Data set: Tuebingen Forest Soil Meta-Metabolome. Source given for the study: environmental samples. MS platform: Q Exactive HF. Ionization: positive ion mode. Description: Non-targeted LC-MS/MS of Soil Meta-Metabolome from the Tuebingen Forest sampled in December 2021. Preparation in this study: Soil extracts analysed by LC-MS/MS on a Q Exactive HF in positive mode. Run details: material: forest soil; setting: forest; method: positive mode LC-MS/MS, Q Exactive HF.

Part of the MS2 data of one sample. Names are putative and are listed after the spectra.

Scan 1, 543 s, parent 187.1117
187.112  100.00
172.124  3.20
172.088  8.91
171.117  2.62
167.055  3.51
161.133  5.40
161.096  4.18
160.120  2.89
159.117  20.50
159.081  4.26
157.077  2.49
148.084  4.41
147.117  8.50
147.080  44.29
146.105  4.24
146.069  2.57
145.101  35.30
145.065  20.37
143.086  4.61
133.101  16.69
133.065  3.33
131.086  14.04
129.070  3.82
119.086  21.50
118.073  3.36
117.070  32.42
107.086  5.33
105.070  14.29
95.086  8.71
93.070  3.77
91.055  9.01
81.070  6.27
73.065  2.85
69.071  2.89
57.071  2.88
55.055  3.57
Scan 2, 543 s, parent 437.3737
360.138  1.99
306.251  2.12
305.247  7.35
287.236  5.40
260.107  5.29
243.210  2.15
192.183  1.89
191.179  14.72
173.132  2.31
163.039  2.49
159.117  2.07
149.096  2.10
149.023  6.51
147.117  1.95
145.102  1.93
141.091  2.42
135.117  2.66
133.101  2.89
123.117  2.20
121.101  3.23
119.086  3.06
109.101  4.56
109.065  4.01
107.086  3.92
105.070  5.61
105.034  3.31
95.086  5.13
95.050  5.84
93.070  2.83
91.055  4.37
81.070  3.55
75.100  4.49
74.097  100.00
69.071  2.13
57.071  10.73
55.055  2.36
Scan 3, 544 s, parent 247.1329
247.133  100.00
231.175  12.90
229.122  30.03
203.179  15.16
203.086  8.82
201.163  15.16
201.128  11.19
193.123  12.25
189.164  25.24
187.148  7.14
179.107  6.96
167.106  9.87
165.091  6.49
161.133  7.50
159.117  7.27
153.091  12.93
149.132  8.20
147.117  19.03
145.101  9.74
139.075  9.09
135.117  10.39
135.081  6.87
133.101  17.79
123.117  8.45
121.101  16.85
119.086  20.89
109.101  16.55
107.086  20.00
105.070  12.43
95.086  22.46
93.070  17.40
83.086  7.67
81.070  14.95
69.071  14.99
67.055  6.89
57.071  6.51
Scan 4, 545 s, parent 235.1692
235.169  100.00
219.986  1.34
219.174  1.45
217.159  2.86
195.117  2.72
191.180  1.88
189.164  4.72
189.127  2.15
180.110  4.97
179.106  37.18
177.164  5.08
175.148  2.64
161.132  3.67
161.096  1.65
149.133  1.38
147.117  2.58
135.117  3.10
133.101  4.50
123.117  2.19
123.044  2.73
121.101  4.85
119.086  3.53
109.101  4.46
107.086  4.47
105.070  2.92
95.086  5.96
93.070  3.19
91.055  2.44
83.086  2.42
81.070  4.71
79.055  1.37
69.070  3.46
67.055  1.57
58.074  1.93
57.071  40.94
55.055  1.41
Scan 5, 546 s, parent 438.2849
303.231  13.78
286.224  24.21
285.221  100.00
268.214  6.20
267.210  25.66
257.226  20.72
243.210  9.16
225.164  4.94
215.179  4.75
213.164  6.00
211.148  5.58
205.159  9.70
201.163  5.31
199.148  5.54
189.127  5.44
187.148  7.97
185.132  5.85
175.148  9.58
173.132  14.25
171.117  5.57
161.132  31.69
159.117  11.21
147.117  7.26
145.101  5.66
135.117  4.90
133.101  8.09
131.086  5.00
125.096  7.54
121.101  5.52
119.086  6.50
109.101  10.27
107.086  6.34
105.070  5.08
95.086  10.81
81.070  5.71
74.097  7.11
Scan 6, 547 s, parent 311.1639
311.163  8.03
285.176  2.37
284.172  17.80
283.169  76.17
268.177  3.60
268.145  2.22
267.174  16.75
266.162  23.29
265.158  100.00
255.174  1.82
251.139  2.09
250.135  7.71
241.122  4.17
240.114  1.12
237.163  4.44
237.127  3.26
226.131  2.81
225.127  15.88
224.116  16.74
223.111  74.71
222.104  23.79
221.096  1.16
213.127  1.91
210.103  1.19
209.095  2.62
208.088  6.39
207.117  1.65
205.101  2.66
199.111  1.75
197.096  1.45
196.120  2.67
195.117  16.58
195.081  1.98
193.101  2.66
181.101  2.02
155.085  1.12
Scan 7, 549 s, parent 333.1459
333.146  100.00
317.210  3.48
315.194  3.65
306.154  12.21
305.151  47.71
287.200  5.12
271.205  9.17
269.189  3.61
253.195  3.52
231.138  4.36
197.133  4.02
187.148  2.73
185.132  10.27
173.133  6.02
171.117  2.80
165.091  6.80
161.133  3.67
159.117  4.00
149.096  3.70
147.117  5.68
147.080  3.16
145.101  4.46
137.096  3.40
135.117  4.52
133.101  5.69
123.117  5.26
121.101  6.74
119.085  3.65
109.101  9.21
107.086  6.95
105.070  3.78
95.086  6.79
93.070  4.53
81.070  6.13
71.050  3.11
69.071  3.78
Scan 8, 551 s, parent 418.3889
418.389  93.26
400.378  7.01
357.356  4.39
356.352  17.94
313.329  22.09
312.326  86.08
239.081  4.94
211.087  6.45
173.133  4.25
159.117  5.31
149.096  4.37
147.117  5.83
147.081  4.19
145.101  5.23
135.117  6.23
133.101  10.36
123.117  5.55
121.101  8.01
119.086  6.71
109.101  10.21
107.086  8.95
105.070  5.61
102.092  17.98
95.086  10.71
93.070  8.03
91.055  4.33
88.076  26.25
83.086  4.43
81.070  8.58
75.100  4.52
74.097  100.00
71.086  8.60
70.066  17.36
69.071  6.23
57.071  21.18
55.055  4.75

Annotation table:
1 (187.1117): Composition C13H15O+; not identified further.
Fragment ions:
- 55.055 C4H7+
- 57.071 C4H9+
- 69.071 C5H9+
- 73.065 C4H9O+
- 81.070 C6H9+
- 91.055 C7H7+
- 93.070 C7H9+
- 95.086 C7H11+
- 105.070 C8H9+
- 107.086 C8H11+
- 117.070 C9H9+
- 119.086 C9H11+
- 129.070 C10H9+
- 133.065 C9H9O+
- 143.086 C11H11+
- 145.065 C10H9O+
- 147.080 C10H11O+
- 159.081 C11H11O+
- 161.096 C11H13O+
- 172.088 C12H12O+•
- 187.112 C13H15O+ precursor
2 (437.3737): Composition C26H49N2O3+; not identified further. Another ion of the same compound would help confirm this.
Fragment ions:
- 57.071 C4H9+
- 74.097 C4H12N+
- 91.055 C7H7+
- 95.050 C6H7O+
- 95.086 C7H11+
- 105.070 C8H9+
- 109.065 C7H9O+
- 109.101 C8H13+
- 149.023 C8H5O3+
- 191.179 C14H23+
- 305.247 C20H33O2+
3 (247.1329): Composition C15H19O3+; not identified further.
Fragment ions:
- 57.071 C4H9+
- 67.055 C5H7+
- 69.071 C5H9+
- 81.070 C6H9+
- 83.086 C6H11+
- 93.070 C7H9+
- 95.086 C7H11+
- 105.070 C8H9+
- 107.086 C8H11+
- 109.101 C8H13+
- 119.086 C9H11+
- 135.081 C9H11O+
- 139.075 C8H11O2+
- 149.132 C11H17+
- 153.091 C9H13O2+
- 161.133 C12H17+
- 165.091 C10H13O2+
- 167.106 C10H15O2+
- 179.107 C11H15O2+
- 193.123 C12H17O2+
- 201.128 C14H17O+
- 229.122 C15H17O2+
- 247.133 C15H19O3+ precursor
4 (235.1692): Likely formula C15H22O2 ([M+H]+, ion C15H23O2+).
Fragment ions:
- 57.071 C4H9+
- 69.070 C5H9+
- 81.070 C6H9+
- 83.086 C6H11+
- 91.055 C7H7+
- 93.070 C7H9+
- 95.086 C7H11+
- 105.070 C8H9+
- 107.086 C8H11+
- 109.101 C8H13+
- 119.086 C9H11+
- 123.044 C7H7O2+
- 161.096 C11H13O+
- 161.132 C12H17+
- 175.148 C13H19+
- 177.164 C13H21+
- 179.106 C11H15O2+
- 189.127 C13H17O+
- 189.164 C14H21+
- 191.180 C14H23+
- 217.159 C15H21O+
- 235.169 C15H23O2+ precursor
Candidates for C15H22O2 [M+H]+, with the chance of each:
- 3,5-Di-tert-butylsalicylaldehyde, CC(C)(C)c1cc(C=O)c(O)c(C(C)(C)C)c1 (7%)
- 3,5-Ditert-butyl-4-hydroxybenzaldehyde, CC(C)(C)c1cc(C=O)cc(C(C)(C)C)c1O (4%)
- none of these (89%)
5 (438.2849): Likely formula C24H36O6 ([M+NH4]+, ion C24H40NO6+).
Fragment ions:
- 81.070 C6H9+
- 95.086 C7H11+
- 105.070 C8H9+
- 107.086 C8H11+
- 109.101 C8H13+
- 119.086 C9H11+
- 125.096 C8H13O+
- 161.132 C12H17+
- 171.117 C13H15+
- 175.148 C13H19+
- 185.132 C14H17+
- 187.148 C14H19+
- 189.127 C13H17O+
- 199.148 C15H19+
- 201.163 C15H21+
- 205.159 C14H21O+
- 211.148 C16H19+
- 213.164 C16H21+
- 215.179 C16H23+
- 225.164 C17H21+
- 243.210 C18H27+
- 257.226 C19H29+
- 285.221 C20H29O+
- 303.231 C20H31O2+
6 (311.1639): Composition C20H23O3+; not identified further.
Fragment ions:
- 195.117 C15H15+
- 222.104 C16H14O+•
- 223.111 C16H15O+
- 225.127 C16H17O+
- 237.163 C18H21+
- 241.122 C16H17O2+
- 265.158 C19H21O+
- 283.169 C19H23O2+
- 311.163 C20H23O3+ precursor
7 (333.1459): Composition C20H22NaO3+; not identified further. Another ion of the same compound would help confirm this.
Fragment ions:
- 69.071 C5H9+
- 71.050 C4H7O+
- 81.070 C6H9+
- 93.070 C7H9+
- 95.086 C7H11+
- 105.070 C8H9+
- 107.086 C8H11+
- 109.101 C8H13+
- 119.085 C9H11+
- 137.096 C9H13O+
- 147.080 C10H11O+
- 161.133 C12H17+
- 165.091 C10H13O2+
- 171.117 C13H15+
- 185.132 C14H17+
- 187.148 C14H19+
- 197.133 C15H17+
- 231.138 C15H19O2+
- 305.151 C19H22NaO2+
- 333.146 C20H22NaO3+ precursor
8 (418.3889): Ion formula probably C24H52NO4+.
Fragment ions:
- 55.055 C4H7+
- 57.071 C4H9+
- 69.071 C5H9+
- 70.066 C4H8N+
- 71.086 C5H11+
- 74.097 C4H12N+
- 81.070 C6H9+
- 83.086 C6H11+
- 88.076 C4H10NO+
- 91.055 C7H7+
- 93.070 C7H9+
- 95.086 C7H11+
- 102.092 C5H12NO+
- 105.070 C8H9+
- 107.086 C8H11+
- 109.101 C8H13+
- 119.086 C9H11+
- 312.326 C20H42NO+
- 356.352 C22H46NO2+
- 400.378 C24H50NO3+
- 418.389 C24H52NO4+ precursor
